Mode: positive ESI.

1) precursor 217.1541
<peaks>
82.064  7
84.082  8
86.111  9
93.048  8
112.112  100 = C7H14N+
116.068  15
116.977  7
125.071  6
126.092  8
158.116  20 = C8H16NO2+
172.133  44 = C9H18NO2+
179.065  8
198.076  13
198.105  10
</peaks>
Composition C10H21N2O3+; not identified further. Likely class: Carboxylic acids and derivatives. (p = 0.95). Retention time: 25 s.

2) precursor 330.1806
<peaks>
105.033  18 = C7H5O+
110.077  10
127.086  15 = C6H11N2O+
128.107  11 = C7H14NO+
130.064  17 = C9H8N+
143.071  31 = C7H11O3+
144.078  15
149.062  14
158.095  100 = C11H12N+
159.094  12
168.081  27 = C12H10N+
170.094  19
185.107  22 = C12H13N2+
196.073  9
</peaks>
Likely formula C18H23N3O3 ([M+H]+, ion C18H24N3O3+). Likely class: Harmala alkaloids. (p = 0.95). Retention time: 179 s.
Chance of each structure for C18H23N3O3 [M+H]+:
CC1NC(C(=O)NC(C(=O)O)C(C)C)Cc2c1[nH]c1ccccc21 (in silico) (0.22)
not listed (0.78)

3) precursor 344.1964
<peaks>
110.070  6 = C5H8N3+
113.107  6 = C6H13N2+
130.067  6
143.072  27 = C10H9N+•
144.079  15 = C10H10N+
156.081  14 = C11H10N+
158.095  100 = C11H12N+
159.097  24
168.080  22 = C12H10N+
169.082  6
170.096  29 = C12H12N+
183.099  14 = C8H13N3O2+•
185.107  10 = C12H13N2+
188.073  8
</peaks>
Likely formula C19H25N3O3 ([M+H]+, ion C19H26N3O3+). (p = 0.90). Retention time: 211 s.

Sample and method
Sample origin: Mus musculus
Instrument: impact
Study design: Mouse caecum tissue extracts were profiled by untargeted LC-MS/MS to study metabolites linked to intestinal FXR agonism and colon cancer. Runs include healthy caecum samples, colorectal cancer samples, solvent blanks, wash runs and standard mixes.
Run details: health: healthy; extract: methanol-water (1:1); material: caecum tissue; method: C18 RP-UHPLC, Bruker Maxis Impact, positive ESI
Dataset: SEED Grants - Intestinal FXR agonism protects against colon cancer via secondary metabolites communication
